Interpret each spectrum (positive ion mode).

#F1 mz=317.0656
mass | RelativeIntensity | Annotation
105.0703 | 1 | 
217.0832 | 1 | 
228.0424 | 2 | 
257.0446 | 1 | 
274.0481 | 4 | 
301.0341 | 10 | C15H9O7+ loss of CH4
302.0067 | 1 | 
302.0421 | 71 | C15H10O7+•
317.0656 | 100 | precursor
-> Ion formula C16H13O7+; adduct and structure open. Likely class: Flavonoids. RT 145 s.

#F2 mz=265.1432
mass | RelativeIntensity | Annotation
62.0194 | 46 | 
71.0500 | 13 | C4H7O+
81.0705 | 8 | C6H9+
99.0445 | 43 | C5H7O2+
107.0861 | 8 | C8H11+
119.0856 | 13 | C9H11+
135.0802 | 12 | C9H11O+
147.0805 | 8 | C10H11O+
159.1167 | 9 | C12H15+
163.0749 | 15 | C10H11O2+
187.1117 | 18 | C13H15O+ loss of C2H6O3
191.0702 | 100 | C11H11O3+ loss of C4H10O
207.1015 | 18 | C12H15O3+ loss of C3H6O
209.0811 | 14 | C11H13O4+ loss of C4H8
223.9435 | 15 | 
229.1221 | 27 | C15H17O2+ loss of 2 H2O
247.1329 | 43 | C15H19O3+ loss of H2O
265.1433 | 24 | precursor
-> Ion formula C15H21O4+; adduct and structure open. RT 146 s.

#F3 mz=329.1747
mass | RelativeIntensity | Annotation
81.0706 | 21 | C6H9+
91.0548 | 19 | C7H7+
105.0701 | 37 | C8H9+
119.0858 | 38 | C9H11+
131.0855 | 16 | C10H11+
133.1011 | 16 | 
145.1012 | 32 | C11H13+
157.1014 | 17 | C12H13+
159.1170 | 35 | C12H15+
171.1169 | 15 | C13H15+
173.1327 | 17 | C13H17+
187.1480 | 60 | C14H19+
237.1634 | 24 | C18H21+ loss of C2H4O4
255.1740 | 22 | C18H23O+ loss of C2H2O3
283.1696 | 39 | C19H23O2+ loss of CH2O2
301.1799 | 44 | C19H25O3+ loss of CO
311.1632 | 15 | C20H23O3+ loss of H2O
329.1745 | 100 | precursor
-> Ion formula C20H25O4+; adduct and structure open. RT 149 s.

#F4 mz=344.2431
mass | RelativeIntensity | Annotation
67.0550 | 7 | C5H7+
79.0551 | 11 | C6H7+
81.0705 | 19 | C6H9+
83.0498 | 12 | C5H7O+
91.0547 | 8 | C7H7+
95.0497 | 100 | C6H7O+
95.0861 | 6 | C7H11+
99.0446 | 12 | C5H7O2+
105.0703 | 13 | C8H9+
107.0860 | 18 | C8H11+
109.0653 | 25 | C7H9O+
109.1014 | 6 | C8H13+
119.0857 | 6 | C9H11+
131.0859 | 16 | C10H11+
133.1014 | 7 | 
147.1166 | 9 | C11H15+
149.0961 | 16 | C10H13O+
151.0751 | 10 | C9H11O2+
-> Ion C18H34NO5+, likely [M+NH4]+ of C18H30O5; structure open. RT 151 s.

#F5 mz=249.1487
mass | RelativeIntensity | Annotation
83.0500 | 100 | C5H7O+
93.0707 | 33 | C7H9+
95.0861 | 30 | C7H11+
105.0705 | 35 | C8H9+
119.0861 | 31 | C9H11+
121.1016 | 42 | C9H13+
131.0857 | 29 | C10H11+
143.0858 | 25 | C11H11+
145.1015 | 65 | C11H13+
149.0964 | 31 | C10H13O+
173.0961 | 37 | C12H13O+ loss of C3H8O2
185.1325 | 35 | C14H17+ loss of CH2O2 + H2O
189.1279 | 26 | C13H17O+ loss of C2H4O2
191.1068 | 32 | C12H15O2+ loss of C3H6O
203.1436 | 29 | C14H19O+ loss of CH2O2
213.1280 | 27 | C15H17O+ loss of 2 H2O
231.1381 | 66 | C15H19O2+ loss of H2O
249.1483 | 70 | precursor
-> Ion formula C15H21O3+; adduct and structure open. Likely class: Prenol lipids. RT 153 s.

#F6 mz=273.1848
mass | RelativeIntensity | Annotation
71.0498 | 27 | C4H7O+
93.0704 | 13 | C7H9+
99.0448 | 54 | C5H7O2+
105.0702 | 28 | C8H9+
109.0652 | 13 | C7H9O+
119.0858 | 27 | C9H11+
133.1011 | 25 | 
135.0808 | 23 | C9H11O+
145.1012 | 36 | C11H13+
157.1009 | 25 | C12H13+
171.1166 | 21 | C13H15+
173.0958 | 11 | C12H13O+
187.1117 | 20 | C13H15O+ loss of C5H10O
195.1165 | 12 | C15H15+ loss of C3H10O2
197.1325 | 37 | C15H17+ loss of C3H8O2
215.1429 | 35 | C15H19O+ loss of C3H6O
255.1751 | 44 | C18H23O+ loss of H2O
273.1854 | 100 | precursor
-> Ion formula C18H25O2+; adduct and structure open. RT 153 s.

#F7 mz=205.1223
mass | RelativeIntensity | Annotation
69.0344 | 16 | C4H5O+
79.0550 | 2 | 
81.0705 | 4 | 
84.9603 | 11 | 
95.0497 | 8 | C6H7O+
95.0862 | 3 | 
105.0703 | 4 | 
109.0287 | 5 | C6H5O2+ loss of C7H12
109.0652 | 100 | C7H9O+ loss of C6H8O
119.0859 | 3 | 
123.0808 | 5 | C8H11O+ loss of C5H6O
145.1015 | 8 | C11H13+ loss of C2H4O2
147.0804 | 4 | C10H11O+ loss of C3H6O
159.1167 | 5 | C12H15+ loss of CH2O2
161.0972 | 3 | 
163.1120 | 7 | C11H15O+ loss of C2H2O
187.1116 | 7 | C13H15O+ loss of H2O
205.1222 | 12 | precursor
-> Ion formula C13H17O2+; adduct and structure open. RT 154 s.

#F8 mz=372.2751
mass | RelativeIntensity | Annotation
81.0708 | 37 | C6H9+
83.0499 | 21 | C5H7O+
91.0549 | 11 | C7H7+
93.0706 | 31 | C7H9+
95.0499 | 100 | C6H7O+
95.0862 | 23 | C7H11+
99.0450 | 18 | C5H7O2+
105.0705 | 29 | C8H9+
107.0862 | 34 | C8H11+
109.0654 | 25 | C7H9O+
119.0859 | 11 | C9H11+
131.0863 | 32 | C10H11+
133.1014 | 28 | 
145.1014 | 19 | C11H13+
151.0757 | 17 | C9H11O2+
153.0916 | 10 | C9H13O2+
157.1015 | 11 | C12H13+
372.2775 | 19 | precursor
-> Ion formula C20H38NO5+; adduct and structure open. RT 155 s.

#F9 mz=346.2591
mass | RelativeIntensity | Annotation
55.0551 | 19 | C4H7+
67.0552 | 52 | C5H7+
69.0707 | 17 | C5H9+
81.0707 | 38 | C6H9+
83.0862 | 24 | C6H11+
93.0704 | 29 | C7H9+
95.0862 | 18 | C7H11+
97.1018 | 17 | C7H13+
105.0704 | 18 | C8H9+
107.0861 | 39 | C8H11+
109.1018 | 59 | C8H13+
125.0960 | 22 | C8H13O+
133.1015 | 21 | 
155.1067 | 35 | C9H15O2+
173.1177 | 100 | C9H17O3+
195.1390 | 26 | 
275.2006 | 54 | C18H27O2+ loss of H9NO3
293.2115 | 22 | C18H29O3+ loss of 2 H2O + NH3
-> Ion C18H36NO5+, likely [M+NH4]+ of C18H32O5; structure open. Likely class: Fatty Acyls. RT 161 s.

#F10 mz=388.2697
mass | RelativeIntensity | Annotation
65.9829 | 6 | 
79.0552 | 9 | C6H7+
81.0708 | 10 | C6H9+
83.0497 | 14 | C5H7O+
91.0548 | 11 | C7H7+
93.0703 | 15 | C7H9+
95.0497 | 100 | C6H7O+
99.0448 | 8 | C5H7O2+
105.0704 | 12 | C8H9+
107.0858 | 15 | C8H11+
109.0655 | 15 | C7H9O+
119.0848 | 7 | 
131.0854 | 12 | C10H11+
148.9276 | 7 | 
198.2533 | 7 | 
244.1269 | 7 | 
370.2596 | 12 | C20H36NO5+ loss of H2O
388.2700 | 42 | precursor
-> Best ion formula, uncertain: C20H38NO6+. RT 162 s.
Structure candidates for C20H34O6 [M+NH4]+, most likely first: 19-hydroxyprostaglandin H1, CC(O)CCCC(O)C=CC1C2CC(OO2)C1CCCCCCC(=O)O, p=0.08 | CCCCCC(O)C1CC(O)C(C=CC(O)CC=CCCCC(=O)O)O1, p=0.07 | prostaglandin G1, CCCCCC(C=CC1C2CC(OO2)C1CCCCCCC(=O)O)OO, p=0.05 | something else, p=0.80

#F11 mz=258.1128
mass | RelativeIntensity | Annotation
67.0550 | 2 | C5H7+
134.0603 | 8 | C8H8NO+
146.0966 | 2 | C10H12N+
160.0757 | 2 | C10H10NO+ loss of C5H6O2
162.0552 | 8 | C9H8NO2+ loss of C6H8O
164.0710 | 2 | C9H10NO2+ loss of C6H6O
169.0891 | 2 | 
173.0838 | 2 | 
174.0917 | 6 | C11H12NO+ loss of C4H4O2
174.1283 | 7 | C12H16N+ loss of C3O3
184.1124 | 5 | C13H14N+ loss of C2H2O3
188.1069 | 3 | C12H14NO+ loss of C3H2O2
202.0873 | 3 | C12H12NO2+ loss of C3H4O
202.1231 | 17 | C13H16NO+ loss of C2O2
212.1078 | 6 | C14H14NO+ loss of CH2O2
230.1175 | 34 | C14H16NO2+ loss of CO
230.1383 | 2 | 
258.1128 | 100 | precursor
-> Ion formula C15H16NO3+; adduct and structure open. RT 163 s.

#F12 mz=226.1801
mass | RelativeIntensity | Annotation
55.0552 | 17 | C4H7+
57.0708 | 11 | C4H9+
67.0552 | 13 | C5H7+
69.0707 | 25 | C5H9+
79.0549 | 13 | C6H7+
81.0706 | 41 | C6H9+
83.0863 | 43 | C6H11+
93.0705 | 18 | C7H9+
95.0861 | 33 | C7H11+
97.0651 | 11 | C6H9O+
97.1017 | 23 | C7H13+
107.0860 | 28 | C8H11+
121.1015 | 21 | C9H13+
163.1482 | 38 | C12H19+ loss of CH5NO2
180.1748 | 74 | C12H22N+ loss of CH2O2
181.1586 | 13 | C12H21O+ loss of CH3NO
198.1854 | 13 | 
226.1803 | 100 | precursor
-> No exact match. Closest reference: FA 13:1;O2 ([M+H-H2O]+ 227.1642), shifted by -0.9840 (+HN -O). That gives C13H24NO2+. Suggests O replaced by NH (such as acid to amide). The scaffold is a hypothesis. RT 164 s.

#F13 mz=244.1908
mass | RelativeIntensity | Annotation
55.0551 | 5 | C4H7+
67.0552 | 5 | C5H7+
69.0708 | 7 | C5H9+
81.0706 | 15 | C6H9+
83.0863 | 17 | C6H11+
93.0705 | 6 | C7H9+
95.0861 | 13 | C7H11+
97.1018 | 10 | C7H13+
100.0762 | 4 | 
107.0860 | 9 | C8H11+
111.0808 | 4 | 
121.1016 | 8 | C9H13+
163.1481 | 16 | C12H19+ loss of CH7NO3
173.1327 | 6 | C13H17+ loss of H9NO3
180.1747 | 32 | C12H22N+ loss of CH2O2 + H2O
181.1587 | 7 | C12H21O+ loss of CH5NO2
198.1854 | 6 | C12H24NO+ loss of CH2O2
226.1802 | 100 | C13H24NO2+ loss of H2O
-> Ion C13H26NO3+, likely [M+H]+ of C13H25NO3; structure open. Likely class: Fatty Acyls. RT 165 s.
Structure candidates for C13H25NO3 [M+H]+, most likely first: 13-amino-13-oxotridecanoic acid, NC(=O)CCCCCCCCCCCC(=O)O (in silico), p=0.21 | something else, p=0.79

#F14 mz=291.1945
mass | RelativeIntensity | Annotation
67.0549 | 27 | C5H7+
79.0548 | 30 | C6H7+
81.0704 | 39 | C6H9+
91.0546 | 30 | C7H7+
93.0703 | 35 | C7H9+
95.0859 | 29 | C7H11+
99.0445 | 29 | C5H7O2+
105.0700 | 35 | C8H9+
107.0858 | 50 | C8H11+
109.0650 | 38 | C7H9O+
109.1013 | 36 | C8H13+
119.0856 | 37 | C9H11+
131.0853 | 36 | C10H11+
133.1010 | 41 | 
165.1272 | 31 | C11H17O+
207.1380 | 42 | 
273.1843 | 69 | C18H25O2+ loss of H2O
291.1946 | 100 | precursor
-> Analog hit: FA 18:4 | [M+H]+ | delta +13.9793 | +O -H2. So [M+H]+ of C18H26O3. Treat the relationship as a lead only. RT 167 s.

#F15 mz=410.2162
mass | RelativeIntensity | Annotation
131.0851 | 19 | C10H11+
159.1166 | 19 | C12H15+
173.1324 | 17 | C13H17+
187.1115 | 16 | C13H15O+
197.1321 | 17 | C15H17+
223.1476 | 46 | C17H19+
241.1580 | 54 | C17H21O+
251.1419 | 25 | 
269.1531 | 46 | C18H21O2+
279.1371 | 15 | C19H19O2+
287.1633 | 68 | C18H23O3+
297.1474 | 59 | 
315.1583 | 100 | C19H23O4+ loss of C2H9NO3
333.1672 | 22 | 
361.1627 | 25 | 
375.1785 | 14 | 
379.1737 | 74 | 
393.1893 | 49 | 
-> Ion C21H32NO7+, likely [M+NH4]+ of C21H28O7; structure open. RT 167 s.

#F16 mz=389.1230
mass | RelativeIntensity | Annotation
285.0757 | 2 | C16H13O5+
301.1417 | 1 | 
313.0694 | 5 | 
315.1567 | 1 | 
316.0576 | 3 | 
325.0717 | 2 | C18H13O6+ loss of C2H8O2
327.0866 | 5 | C18H15O6+ loss of C2H6O2
328.0933 | 2 | 
331.0815 | 5 | C17H15O7+ loss of C3H6O
341.0657 | 7 | C18H13O7+ loss of C2H8O
344.0526 | 2 | 
355.0804 | 10 | C19H15O7+ loss of CH6O
356.0890 | 6 | C19H16O7+•
359.0761 | 35 | C18H15O8+ loss of C2H6
373.0920 | 11 | C19H17O8+ loss of CH4
374.1001 | 6 | C19H18O8+•
377.8784 | 1 | 
389.1228 | 100 | precursor
-> Tentative: Artemetin (C20H20O8, [M+H]+), COc1ccc(-c2oc3cc(OC)c(OC)c(O)c3c(=O)c2OC)cc1OC, or a close isomer. Belongs to Phenylpropanoids and polyketides / Flavonoids. RT 168 s.

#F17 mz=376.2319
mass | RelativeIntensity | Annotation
55.0549 | 6 | C4H7+
67.0547 | 11 | C5H7+
71.0495 | 4 | C4H7O+
79.0545 | 15 | C6H7+
81.0704 | 18 | C6H9+
83.0494 | 14 | C5H7O+
91.0545 | 16 | C7H7+
93.0701 | 14 | C7H9+
95.0493 | 100 | C6H7O+
95.0855 | 4 | 
99.0440 | 12 | C5H7O2+
105.0697 | 11 | C8H9+
107.0853 | 12 | C8H11+
109.0648 | 21 | C7H9O+
119.0851 | 5 | C9H11+
131.0852 | 12 | C10H11+
135.0801 | 4 | C9H11O+
151.0749 | 8 | C9H11O2+
-> Ion C18H34NO7+, likely [M+NH4]+ of C18H30O7; structure open. RT 171 s.

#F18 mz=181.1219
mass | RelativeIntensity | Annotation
79.0548 | 2 | C6H7+
81.0704 | 3 | C6H9+
84.9603 | 3 | 
93.0703 | 6 | C7H9+ loss of C4H8O2
95.0859 | 8 | C7H11+ loss of C4H6O2
107.0857 | 14 | C8H11+ loss of C3H6O2
116.9721 | 3 | 
119.0856 | 2 | C9H11+ loss of C2H6O2
121.0647 | 1 | C8H9O+ loss of C3H8O
121.1012 | 9 | C9H13+ loss of C2H4O2
123.0805 | 2 | C8H11O+ loss of C3H6O
125.0596 | 2 | C7H9O2+ loss of C4H8
135.1166 | 26 | C10H15+ loss of CH2O2
139.0751 | 5 | C8H11O2+ loss of C3H6
145.1009 | 6 | C11H13+ loss of 2 H2O
153.1272 | 1 | C10H17O+ loss of CO
163.1114 | 21 | C11H15O+ loss of H2O
181.1219 | 100 | precursor
-> Putatively Dihydroactinidiolide (C11H16O2, [M+H]+): C1CC(C)(C)C2=CC(=O)OC2(C)C1. Compound class: Organoheterocyclic compounds > Benzofurans. RT 171 s.

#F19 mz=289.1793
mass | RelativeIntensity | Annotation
67.0548 | 10 | C5H7+
69.0342 | 10 | C4H5O+
71.0500 | 11 | C4H7O+
81.0704 | 12 | C6H9+
93.0704 | 11 | C7H9+
99.0443 | 73 | C5H7O2+
105.0703 | 11 | C8H9+
107.0860 | 26 | C8H11+
119.0855 | 12 | C9H11+
135.0806 | 32 | C9H11O+
145.1011 | 21 | C11H13+
147.0804 | 12 | C10H11O+
149.0959 | 33 | C10H13O+
159.0810 | 11 | C11H11O+
213.1277 | 9 | C15H17O+ loss of C3H8O2
229.1597 | 9 | C16H21O+ loss of C2H4O2
271.1684 | 35 | C18H23O2+ loss of H2O
289.1794 | 100 | precursor
-> Ion C18H25O3+, likely [M+H]+ of C18H24O3; structure open. RT 172 s.

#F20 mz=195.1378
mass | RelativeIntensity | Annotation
67.0551 | 54 | C5H7+
69.0708 | 17 | C5H9+
79.0549 | 30 | C6H7+
81.0340 | 13 | C5H5O+
81.0706 | 100 | C6H9+
91.0547 | 31 | C7H7+
93.0705 | 61 | C7H9+
95.0860 | 31 | C7H11+
107.0857 | 28 | C8H11+ loss of C4H8O2
131.0854 | 15 | C10H11+ loss of C2H8O2
133.1014 | 36 | 
135.1169 | 35 | C10H15+ loss of C2H4O2
136.0475 | 12 | 
149.1321 | 28 | C11H17+ loss of CH2O2
159.1167 | 19 | C12H15+ loss of 2 H2O
163.0389 | 79 | 
177.1276 | 17 | C12H17O+ loss of H2O
195.1381 | 32 | precursor
-> Ion formula C12H19O2+; adduct and structure open. RT 173 s.

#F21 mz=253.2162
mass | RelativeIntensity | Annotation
55.0552 | 42 | C4H7+
67.0551 | 35 | C5H7+
69.0708 | 100 | C5H9+
81.0706 | 71 | C6H9+
83.0863 | 67 | C6H11+
93.0705 | 28 | C7H9+
95.0861 | 67 | C7H11+
97.1018 | 51 | C7H13+
109.1017 | 37 | C8H13+
111.1172 | 24 | C8H15+
119.0857 | 24 | C9H11+
121.1014 | 40 | C9H13+
133.1016 | 25 | 
135.1169 | 32 | C10H15+
161.1325 | 29 | 
217.1954 | 43 | C16H25+ loss of 2 H2O
235.2054 | 26 | C16H27O+ loss of H2O
253.2165 | 24 | precursor
-> Ion formula C16H29O2+; adduct and structure open. Likely class: Fatty Acyls. RT 177 s.

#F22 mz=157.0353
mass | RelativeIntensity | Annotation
53.9401 | 2 | 
61.0116 | 2 | 
63.9987 | 4 | 
69.0708 | 2 | 
74.9384 | 5 | 
79.0220 | 100 | C2H7OS+ loss of C2H6OS
86.0043 | 2 | 
92.9488 | 2 | 
93.0706 | 1 | 
97.1016 | 1 | 
107.0004 | 4 | 
115.9645 | 12 | 
116.0057 | 12 | 
126.9557 | 1 | 
133.9749 | 4 | 
142.0780 | 3 | 
144.9662 | 1 | 
-> Ion formula C4H13O2S2+; adduct and structure open. RT 177 s.

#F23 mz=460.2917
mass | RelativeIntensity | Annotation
67.0551 | 6 | C5H7+
71.0504 | 6 | C4H7O+
79.0552 | 6 | C6H7+
81.0709 | 25 | C6H9+
83.0500 | 15 | C5H7O+
91.0551 | 21 | C7H7+
93.0706 | 14 | C7H9+
95.0500 | 100 | C6H7O+
95.0863 | 6 | C7H11+
99.0448 | 6 | C5H7O2+
105.0705 | 19 | C8H9+
107.0863 | 23 | C8H11+
109.0654 | 17 | C7H9O+
119.0862 | 13 | C9H11+
125.0963 | 15 | C8H13O+
133.1016 | 11 | 
377.8200 | 5 | 
377.8585 | 6 | 
-> Ion C23H42NO8+, likely [M+NH4]+ of C23H38O8; structure open. RT 178 s.

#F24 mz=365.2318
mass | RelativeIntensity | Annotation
57.0343 | 33 | C3H5O+
67.0551 | 43 | C5H7+
79.0548 | 45 | C6H7+
81.0707 | 53 | C6H9+
91.0548 | 59 | C7H7+
93.0704 | 41 | C7H9+
105.0702 | 34 | C8H9+
107.0481 | 34 | 
109.0652 | 38 | C7H9O+
119.0859 | 41 | C9H11+
131.0852 | 49 | C10H11+
145.1009 | 43 | C11H13+
147.0804 | 40 | C10H11O+
157.1011 | 33 | C12H13+
171.1164 | 34 | C13H15+
273.1845 | 100 | C18H25O2+ loss of C3H8O3
347.2199 | 71 | 
365.2321 | 77 | precursor
-> Ion formula C21H33O5+; adduct and structure open. RT 181 s.

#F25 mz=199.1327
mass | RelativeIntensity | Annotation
55.0551 | 7 | C4H7+
57.0708 | 8 | C4H9+
74.0972 | 4 | 
81.0706 | 4 | C6H9+
83.0497 | 7 | C5H7O+
85.0655 | 4 | C5H9O+
93.0704 | 8 | C7H9+
95.0861 | 10 | C7H11+
107.0859 | 14 | C8H11+ loss of C3H8O3
111.0444 | 100 | C6H7O2+ loss of C5H12O
125.0598 | 24 | C7H9O2+ loss of C4H10O
135.0804 | 13 | C9H11O+ loss of C2H8O2
135.1168 | 20 | C10H15+ loss of CH2O2 + H2O
145.1012 | 15 | C11H13+ loss of 3 H2O
153.1275 | 6 | C10H17O+ loss of CH2O2
158.1540 | 6 | 
163.1117 | 22 | C11H15O+ loss of 2 H2O
181.1222 | 35 | C11H17O2+ loss of H2O
-> Ion formula C11H19O3+; adduct and structure open. RT 183 s.

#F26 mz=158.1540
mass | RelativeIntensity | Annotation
57.0708 | 15 | C4H9+
78.9977 | 2 | 
79.0220 | 4 | 
80.0211 | 1 | 
80.0252 | 2 | 
88.0764 | 1 | 
97.0080 | 2 | 
102.0919 | 45 | C5H12NO+ loss of C4H8
106.9924 | 5 | 
116.0057 | 1 | 
116.1076 | 1 | 
117.0036 | 1 | 
125.0028 | 6 | 
158.1541 | 100 | precursor
-> Ion C9H20NO+, likely [M+H]+ of C9H19NO; structure open. RT 184 s.

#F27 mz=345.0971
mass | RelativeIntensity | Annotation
91.0550 | 1 | 
93.0704 | 1 | C7H9+
95.0497 | 2 | C6H7O+
145.1010 | 1 | 
148.0395 | 1 | 
148.0519 | 3 | C9H8O2+•
151.0397 | 1 | C8H7O3+
177.0922 | 1 | 
256.0735 | 1 | 
284.0679 | 28 | C16H12O5+•
297.0395 | 1 | 
306.1631 | 1 | 
312.0045 | 1 | 
312.0633 | 29 | C17H12O6+•
315.0505 | 1 | C16H11O7+ loss of C2H6
329.0656 | 1 | 
330.0742 | 20 | C17H14O7+•
345.0973 | 100 | precursor
-> Ion C18H17O7+, likely [M+H]+ of C18H16O7; structure open. Likely class: Flavonoids. RT 185 s.
Structure candidates for C18H16O7 [M+H]+, most likely first: Cirsilineol, COc1cc(-c2cc(=O)c3c(O)c(OC)c(OC)cc3o2)ccc1O, p=0.50 | Eupatorin, COc1ccc(-c2cc(=O)c3c(O)c(OC)c(OC)cc3o2)cc1O, p=0.31 | something else, p=0.19

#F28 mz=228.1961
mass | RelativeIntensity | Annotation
55.0552 | 16 | C4H7+
55.9352 | 10 | 
67.0551 | 32 | C5H7+
69.0708 | 18 | C5H9+
81.0706 | 50 | C6H9+
83.0862 | 33 | C6H11+
93.0705 | 11 | C7H9+
95.0861 | 100 | C7H11+
97.1020 | 19 | C7H13+
109.1015 | 50 | C8H13+
128.9511 | 15 | 
133.1016 | 15 | 
151.1484 | 10 | C11H19+ loss of C2H7NO2
163.9403 | 24 | 
175.1481 | 42 | C13H19+ loss of 2 H2O + NH3
181.9507 | 18 | 
186.9566 | 11 | 
193.1593 | 20 | C13H21O+ loss of H2O + NH3
-> Ion formula C13H26NO2+; adduct and structure open. RT 187 s.

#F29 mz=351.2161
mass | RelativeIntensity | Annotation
81.0704 | 14 | C6H9+
93.0704 | 5 | C7H9+
95.0860 | 3 | 
107.0859 | 3 | 
109.0653 | 6 | C7H9O+
111.0445 | 16 | C6H7O2+
121.1015 | 3 | 
133.1015 | 5 | 
135.1169 | 3 | 
137.0597 | 100 | C8H9O2+
149.0965 | 3 | 
161.0965 | 6 | C11H13O+
175.1118 | 6 | C12H15O+
203.1797 | 6 | C15H23+
231.1741 | 9 | C16H23O+
249.1842 | 5 | C16H25O2+
277.1798 | 34 | C17H25O3+ loss of C3H6O2
351.2157 | 43 | precursor
-> Ion formula C20H31O5+; adduct and structure open. RT 188 s.

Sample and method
Sample origin: Plumbago aphylla
Acquired on: Q Exactive
Study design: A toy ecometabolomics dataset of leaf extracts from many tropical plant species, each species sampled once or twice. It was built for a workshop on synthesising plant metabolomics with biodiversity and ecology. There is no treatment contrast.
Run details: extract: ethyl acetate (100%); method: Q Exactive, reverse phase C18, ESI positive; material: leaves
Data set: sdiv ecometabolomics toydataset
